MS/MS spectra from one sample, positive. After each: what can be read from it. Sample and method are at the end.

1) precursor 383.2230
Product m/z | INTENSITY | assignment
79.055 | 84.5 | C6H7+
81.034 | 36.7 | C5H5O+
81.071 | 72.9 | C6H9+
91.055 | 97.9 | C7H7+
93.071 | 73.7 | C7H9+
95.050 | 36.5 | C6H7O+
95.086 | 72.4 | C7H11+
105.071 | 95.9 | C8H9+
107.050 | 51.1 | C7H7O+
107.086 | 56.6 | C8H11+
117.071 | 93.3 | C9H9+
119.050 | 33.2 | C8H7O+
119.086 | 50.6 | C9H11+
123.081 | 36.9 | C8H11O+
129.070 | 80.2 | C10H9+
131.086 | 100.0 | C10H11+
133.065 | 45.3 | C9H9O+
133.102 | 39.2 | C10H13+
137.097 | 49.0 | C9H13O+
141.070 | 47.8 | C11H9+
143.086 | 66.4 | C11H11+
145.065 | 42.5 | C10H9O+
145.102 | 51.0 | C11H13+
155.086 | 60.1 | C12H11+
157.102 | 47.9 | C12H13+
159.081 | 33.5 | C11H11O+
167.086 | 47.1 | C13H11+
169.102 | 61.2 | C13H13+
181.102 | 51.5 | C14H13+
183.118 | 42.6 | C14H15+
193.102 | 35.4 | C15H13+ (C9H18O4 lost)
195.118 | 40.5 | C15H15+ (C9H16O4 lost)
207.117 | 35.9 | C16H15+ (C8H16O4 lost)
347.201 | 36.8 | C24H27O2+ (2 H2O lost)
365.210 | 62.6 | 
383.223 | 83.1 | precursor
-> The ion is C24H31O4+. tR 4.8 min.

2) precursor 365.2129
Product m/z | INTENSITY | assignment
79.055 | 87.9 | C6H7+
81.071 | 66.1 | C6H9+
86.061 | 53.8 | 
91.055 | 100.0 | C7H7+
93.071 | 76.8 | C7H9+
95.050 | 42.2 | C6H7O+
95.086 | 61.4 | C7H11+
105.071 | 96.2 | C8H9+
107.050 | 46.5 | C7H7O+
107.086 | 44.9 | C8H11+
117.071 | 85.3 | C9H9+
119.086 | 46.5 | C9H11+
121.066 | 38.4 | C8H9O+
129.071 | 87.7 | C10H9+
131.086 | 90.9 | C10H11+
133.065 | 49.7 | C9H9O+
141.070 | 42.5 | C11H9+
143.086 | 66.1 | C11H11+
145.102 | 47.7 | C11H13+
155.086 | 78.8 | C12H11+
157.102 | 59.2 | C12H13+
167.086 | 54.7 | C13H11+ (C11H18O3 lost)
169.102 | 76.1 | C13H13+ (C11H16O3 lost)
171.081 | 36.8 | C12H11O+ (C12H18O2 lost)
171.118 | 35.6 | C13H15+ (C11H14O3 lost)
179.086 | 40.2 | C14H11+ (C10H18O3 lost)
181.102 | 58.9 | C14H13+ (C10H16O3 lost)
183.117 | 46.4 | C14H15+ (C10H14O3 lost)
185.133 | 37.9 | C14H17+ (C10H12O3 lost)
193.102 | 41.6 | C15H13+ (C9H16O3 lost)
195.118 | 47.1 | C15H15+ (C9H14O3 lost)
207.118 | 44.4 | C16H15+ (C8H14O3 lost)
211.149 | 43.9 | C16H19+ (C8H10O3 lost)
221.133 | 38.2 | C17H17+ (C7H12O3 lost)
253.160 | 36.7 | C18H21O+ (C6H8O2 lost)
347.204 | 76.7 | 
-> The ion is C24H29O3+. Co-elutes with scan 1, which gives this ion as a fragment: possibly formed in the source. tR 4.8 min.

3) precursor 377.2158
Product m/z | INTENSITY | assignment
163.073 | 39.9 | C6H7N6+
177.089 | 100.0 | C7H9N6+
207.100 | 78.1 | C8H11N6O+ (C6H18O5 lost)
239.126 | 10.5 | C8H19N2O6+ (C6H10N4 lost)
253.142 | 4.5 | C9H21N2O6+ (C5H8N4 lost)
269.136 | 13.1 | 
283.152 | 18.6 | C11H19N6O3+ (C3H10O3 lost)
301.163 | 1.8 | C11H21N6O4+ (C3H8O2 lost)
-> Level 2: C14H28N6O6 | [M+H]+ | COCN(CO)c1nc(N(COC)COC)nc(N(COC)COC)n1. tR 4.8 min.

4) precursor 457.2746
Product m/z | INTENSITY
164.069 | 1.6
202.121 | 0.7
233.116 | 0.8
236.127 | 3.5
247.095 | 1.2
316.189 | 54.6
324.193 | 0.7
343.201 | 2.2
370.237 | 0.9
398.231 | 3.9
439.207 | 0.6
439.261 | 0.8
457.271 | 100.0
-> Unknown. tR 4.9 min.

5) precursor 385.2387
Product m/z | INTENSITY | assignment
79.055 | 54.4 | C6H7+
81.071 | 100.0 | C6H9+
91.055 | 64.4 | C7H7+
93.071 | 41.4 | C7H9+
95.086 | 26.0 | C7H11+
97.066 | 21.0 | C6H9O+
99.081 | 62.2 | C6H11O+
105.071 | 63.5 | C8H9+
107.050 | 28.9 | C7H7O+
107.086 | 32.3 | C8H11+
117.071 | 67.7 | C9H9+
119.086 | 44.7 | C9H11+
123.081 | 22.0 | C8H11O+
125.097 | 70.2 | C8H13O+
129.071 | 53.2 | C10H9+
131.086 | 61.2 | C10H11+
133.065 | 25.8 | C9H9O+
133.102 | 20.3 | C10H13+
141.071 | 23.4 | C11H9+
143.086 | 45.4 | C11H11+
145.065 | 23.2 | C10H9O+
145.102 | 40.5 | C11H13+
155.086 | 39.4 | C12H11+
157.102 | 33.3 | C12H13+
159.117 | 33.0 | C12H15+
167.086 | 33.3 | C13H11+
169.102 | 54.9 | C13H13+
171.117 | 25.1 | C13H15+
181.102 | 41.2 | C14H13+
183.117 | 25.5 | C14H15+
195.118 | 29.2 | C15H15+ (C9H18O4 lost)
209.133 | 37.8 | C16H17+ (C8H16O4 lost)
237.128 | 24.1 | C17H17O+ (C7H16O3 lost)
255.139 | 23.6 | C17H19O2+ (C7H14O2 lost)
349.217 | 21.5 | C24H29O2+ (2 H2O lost)
367.228 | 33.9 | C24H31O3+ (H2O lost)
-> The ion is C24H33O4+. tR 4.9 min.

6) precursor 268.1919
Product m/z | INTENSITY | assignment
77.039 | 2.3 | 
79.055 | 100.0 | C6H7+ (C9H19NO3 lost)
81.034 | 1.1 | 
91.055 | 6.4 | C7H7+ (C8H19NO3 lost)
93.071 | 3.2 | 
95.050 | 4.5 | C6H7O+ (C9H19NO2 lost)
95.086 | 16.4 | C7H11+ (C8H15NO3 lost)
96.082 | 1.4 | 
109.102 | 1.6 | 
111.081 | 7.0 | C7H11O+ (C8H15NO2 lost)
112.113 | 1.3 | 
114.092 | 1.5 | 
116.108 | 2.4 | 
117.071 | 1.1 | 
119.086 | 58.3 | C9H11+ (C6H15NO3 lost)
132.103 | 3.8 | 
136.113 | 2.3 | 
137.097 | 38.1 | C9H13O+ (C6H13NO2 lost)
144.102 | 4.8 | C7H14NO2+ (C8H12O lost)
154.123 | 26.0 | C9H16NO+ (C6H10O2 lost)
184.134 | 2.4 | 
226.181 | 5.8 | C13H24NO2+ (C2H2O lost)
250.181 | 2.6 | 
268.192 | 15.3 | precursor
-> The ion is C15H26NO3+. tR 4.9 min.

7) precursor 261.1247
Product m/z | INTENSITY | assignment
81.071 | 1.3 | 
86.097 | 2.0 | 
91.055 | 3.3 | 
95.086 | 1.8 | 
98.061 | 20.7 | C5H8NO+ (C9H9NO2 lost)
107.050 | 25.6 | C7H7O+ (C7H10N2O2 lost)
109.102 | 1.2 | 
113.072 | 3.9 | C5H9N2O+ (C9H8O2 lost)
119.050 | 3.6 | C8H7O+ (C6H10N2O2 lost)
120.081 | 6.8 | 
136.076 | 100.0 | C8H10NO+ (C6H7NO2 lost)
147.045 | 5.7 | C9H7O2+ (C5H10N2O lost)
154.074 | 6.1 | 
155.082 | 16.9 | C7H11N2O2+ (C7H6O lost)
188.108 | 2.8 | C12H14NO+ (C2H3NO2 lost)
188.144 | 1.4 | 
214.111 | 1.2 | 
233.132 | 8.6 | 
261.125 | 91.9 | precursor
-> Formula C14H16N2O3, ion [M+H]+. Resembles cyclo(tyrosyl-prolyl) (O=C1C(Cc2ccc(O)cc2)N=C(O)C2CCCN12) but not peak for peak; possibly an isomer. tR 4.9 min.

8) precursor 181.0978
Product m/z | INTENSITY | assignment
79.055 | 0.7 | 
81.071 | 1.2 | 
83.050 | 0.9 | 
83.087 | 0.6 | 
84.045 | 0.9 | 
93.071 | 1.9 | 
95.050 | 0.7 | 
95.086 | 1.4 | 
105.071 | 5.1 | C8H9+ (CH4N2O2 lost)
106.074 | 12.7 | 
107.086 | 2.2 | C8H11+ (CH2N2O2 lost)
111.056 | 5.2 | C5H7N2O+ (C4H6O lost)
111.969 | 1.0 | 
121.066 | 2.2 | C8H9O+ (CH4N2O lost)
121.102 | 4.8 | 
122.069 | 1.8 | 
123.046 | 1.4 | 
123.057 | 1.9 | 
123.081 | 52.1 | C8H11O+ (CH2N2O lost)
123.117 | 2.0 | 
125.072 | 11.8 | C6H9N2O+ (C3H4O lost)
135.081 | 2.7 | 
135.117 | 0.9 | 
139.051 | 4.3 | C6H7N2O2+ (C3H6 lost)
139.076 | 0.9 | 
139.112 | 0.9 | 
145.102 | 0.9 | 
151.074 | 1.6 | 
152.082 | 1.5 | 
153.067 | 0.8 | 
153.103 | 5.8 | C8H13N2O+ (CO lost)
153.139 | 4.1 | 
163.076 | 0.8 | 
163.112 | 1.6 | 
163.149 | 0.6 | 
181.098 | 100.0 | precursor
-> The ion is C9H13N2O2+. tR 4.9 min.

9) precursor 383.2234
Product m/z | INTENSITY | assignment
79.055 | 97.9 | C6H7+
81.071 | 72.5 | C6H9+
91.055 | 90.4 | C7H7+
93.071 | 75.7 | C7H9+
95.050 | 34.2 | C6H7O+
95.086 | 38.4 | C7H11+
103.055 | 24.8 | 
105.071 | 95.2 | C8H9+
107.050 | 44.1 | C7H7O+
107.086 | 100.0 | C8H11+
117.071 | 73.3 | C9H9+
119.050 | 25.7 | 
119.086 | 39.3 | C9H11+
121.065 | 29.1 | C8H9O+
121.102 | 24.0 | C9H13+
129.071 | 61.3 | C10H9+
131.086 | 83.0 | C10H11+
133.065 | 41.0 | C9H9O+
133.102 | 42.1 | C10H13+
141.070 | 32.3 | C11H9+
143.086 | 43.5 | C11H11+
145.066 | 27.8 | C10H9O+
145.102 | 35.4 | C11H13+
149.097 | 37.6 | C10H13O+
155.086 | 54.7 | C12H11+
157.066 | 29.6 | 
157.102 | 32.9 | C12H13+
159.081 | 29.2 | C11H11O+
167.086 | 27.6 | C13H11+
169.102 | 42.5 | C13H13+
171.117 | 27.9 | C13H15+
181.102 | 34.1 | 
183.081 | 30.3 | 
195.117 | 25.8 | 
365.212 | 31.0 | C24H29O3+ (H2O lost)
383.227 | 34.3 | precursor
-> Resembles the [M+H]+ spectrum of Bufarenogin (CC12CCC(O)CC1CCC1C2C(=O)C(O)C2(C)C(c3ccc(=O)oc3)CCC12O, m/z 417.2272); the precursor differs by -H2O2. (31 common, 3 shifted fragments) That gives C24H30O4 ([M+H]+). The formula is firmer than the structure. tR 4.9 min.

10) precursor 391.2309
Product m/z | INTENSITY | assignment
177.089 | 100.0 | C7H9N6+
207.100 | 62.3 | 
253.141 | 4.2 | C9H21N2O6+ (C6H10N4 lost)
283.152 | 23.1 | 
329.194 | 1.3 | C13H25N6O4+ (C2H6O2 lost)
-> C15H30N6O6, seen as [M+H]+. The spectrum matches Hexa(methoxymethyl)melamine, COCN(COC)c1nc(N(COC)COC)nc(N(COC)COC)n1 (MSI level 2). tR 4.9 min.

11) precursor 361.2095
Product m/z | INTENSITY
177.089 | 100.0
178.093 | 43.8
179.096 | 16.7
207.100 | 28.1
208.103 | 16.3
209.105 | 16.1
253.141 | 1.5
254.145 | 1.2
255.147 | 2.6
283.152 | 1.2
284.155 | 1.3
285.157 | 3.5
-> Unassigned. tR 4.9 min.

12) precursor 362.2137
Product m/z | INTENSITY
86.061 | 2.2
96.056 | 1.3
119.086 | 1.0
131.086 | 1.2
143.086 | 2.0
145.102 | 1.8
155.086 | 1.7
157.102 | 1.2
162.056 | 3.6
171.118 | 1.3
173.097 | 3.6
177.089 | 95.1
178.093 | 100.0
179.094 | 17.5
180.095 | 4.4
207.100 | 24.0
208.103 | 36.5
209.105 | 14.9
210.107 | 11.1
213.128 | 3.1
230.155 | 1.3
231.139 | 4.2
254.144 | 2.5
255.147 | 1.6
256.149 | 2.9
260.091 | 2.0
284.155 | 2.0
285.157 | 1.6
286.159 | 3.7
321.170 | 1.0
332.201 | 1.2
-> No confident match or formula. tR 5.0 min.

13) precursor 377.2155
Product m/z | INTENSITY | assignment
163.073 | 36.7 | C6H7N6+
177.089 | 100.0 | C7H9N6+
207.100 | 73.7 | C8H11N6O+ (C6H18O5 lost)
239.126 | 9.5 | C8H19N2O6+ (C6H10N4 lost)
253.142 | 4.7 | C9H21N2O6+ (C5H8N4 lost)
269.136 | 12.8 | 
283.152 | 20.5 | C11H19N6O3+ (C3H10O3 lost)
301.164 | 1.2 | C11H21N6O4+ (C3H8O2 lost)
-> Level 2: C14H28N6O6 | [M+H]+ | COCN(CO)c1nc(N(COC)COC)nc(N(COC)COC)n1. tR 5.0 min.

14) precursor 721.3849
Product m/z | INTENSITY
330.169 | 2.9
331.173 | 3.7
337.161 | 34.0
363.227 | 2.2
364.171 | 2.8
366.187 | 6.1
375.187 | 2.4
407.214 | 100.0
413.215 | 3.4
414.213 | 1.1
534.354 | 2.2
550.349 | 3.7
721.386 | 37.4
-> Unknown. tR 5.0 min.

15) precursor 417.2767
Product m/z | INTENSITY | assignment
81.071 | 22.1 | C6H9+
84.082 | 22.7 | C5H10N+
91.055 | 18.6 | C7H7+
93.071 | 22.9 | C7H9+
97.066 | 29.0 | C6H9O+
105.071 | 29.1 | C8H9+
109.066 | 17.5 | C7H9O+
121.065 | 23.6 | C8H9O+
131.086 | 28.1 | C10H11+
133.102 | 17.0 | C10H13+
143.086 | 31.7 | C11H11+
145.102 | 31.3 | C11H13+
147.117 | 22.5 | C11H15+
157.102 | 54.7 | C12H13+
159.081 | 18.8 | C11H11O+
159.117 | 21.4 | C12H15+
169.102 | 18.9 | C13H13+
171.117 | 48.7 | C13H15+
173.097 | 26.1 | C12H13O+
181.102 | 25.5 | C14H13+
184.134 | 37.7 | C10H18NO2+
199.112 | 33.3 | C14H15O+
199.149 | 35.4 | C15H19+
209.133 | 100.0 | C16H17+
223.149 | 58.7 | C17H19+ (C7H18N2O4 lost)
227.144 | 21.4 | C16H19O+ (C8H18N2O3 lost)
241.159 | 27.4 | C17H21O+ (C7H16N2O3 lost)
251.144 | 90.0 | 
268.170 | 93.7 | C18H22NO+ (C6H15NO3 lost)
269.155 | 41.4 | C18H21O2+ (C6H16N2O2 lost)
286.181 | 42.7 | C18H24NO2+ (C6H13NO2 lost)
303.208 | 18.4 | C18H27N2O2+ (C6H10O2 lost)
358.239 | 85.2 | C22H32NO3+ (C2H5NO lost)
382.239 | 27.4 | C24H32NO3+ (H2O + NH3 lost)
400.250 | 25.4 | C24H34NO4+ (NH3 lost)
417.279 | 19.3 | precursor
-> Precursor ion composition C24H37N2O4+; no structure assigned. tR 5.0 min.

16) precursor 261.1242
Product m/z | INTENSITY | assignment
81.071 | 1.5 | 
86.097 | 1.5 | 
91.055 | 3.1 | 
95.086 | 1.9 | 
98.061 | 20.1 | C5H8NO+ (C9H9NO2 lost)
107.050 | 24.4 | C7H7O+ (C7H10N2O2 lost)
109.102 | 1.1 | 
113.072 | 3.5 | C5H9N2O+ (C9H8O2 lost)
119.050 | 3.5 | C8H7O+ (C6H10N2O2 lost)
120.082 | 4.5 | 
130.066 | 1.4 | 
136.076 | 100.0 | C8H10NO+ (C6H7NO2 lost)
147.045 | 5.8 | C9H7O2+ (C5H10N2O lost)
154.074 | 6.2 | 
155.082 | 16.4 | C7H11N2O2+ (C7H6O lost)
188.107 | 3.1 | C12H14NO+ (C2H3NO2 lost)
188.144 | 1.3 | 
215.119 | 1.8 | 
233.129 | 9.7 | C13H17N2O2+ (CO lost)
261.124 | 92.9 | precursor
-> C14H16N2O3, [M+H]+: cyclo(tyrosyl-prolyl) or an isomer (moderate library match). O=C1C(Cc2ccc(O)cc2)N=C(O)C2CCCN12. tR 5.0 min.

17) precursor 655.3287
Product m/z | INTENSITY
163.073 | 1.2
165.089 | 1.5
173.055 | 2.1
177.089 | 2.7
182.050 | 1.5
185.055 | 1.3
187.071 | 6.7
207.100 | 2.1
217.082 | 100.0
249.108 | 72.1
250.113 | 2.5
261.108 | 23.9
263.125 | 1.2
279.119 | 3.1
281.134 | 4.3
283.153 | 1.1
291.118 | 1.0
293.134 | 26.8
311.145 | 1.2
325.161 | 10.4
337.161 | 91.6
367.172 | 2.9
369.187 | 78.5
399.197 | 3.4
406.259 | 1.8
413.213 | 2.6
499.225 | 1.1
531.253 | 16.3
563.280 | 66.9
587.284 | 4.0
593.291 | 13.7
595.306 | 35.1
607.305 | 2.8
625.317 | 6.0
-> Unassigned. tR 5.0 min.

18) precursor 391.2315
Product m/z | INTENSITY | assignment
177.089 | 100.0 | C7H9N6+
207.100 | 63.6 | C8H11N6O+ (C7H20O5 lost)
253.141 | 4.3 | C9H21N2O6+ (C6H10N4 lost)
283.152 | 24.6 | 
301.163 | 1.3 | C11H21N6O4+ (C4H10O2 lost)
329.194 | 1.4 | C13H25N6O4+ (C2H6O2 lost)
-> C15H30N6O6, seen as [M+H]+. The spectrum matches Hexa(methoxymethyl)melamine, COCN(COC)c1nc(N(COC)COC)nc(N(COC)COC)n1 (MSI level 2). (Organic nitrogen compounds > Organonitrogen compounds). tR 5.1 min.

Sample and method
Listed for the study as a whole: Epicoccum, Bacillus
Mass spectrometer: Q Exactive
Preparation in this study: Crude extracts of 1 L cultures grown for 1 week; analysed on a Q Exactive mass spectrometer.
Sample: material: crude extract of culture; time: 1 week
Title: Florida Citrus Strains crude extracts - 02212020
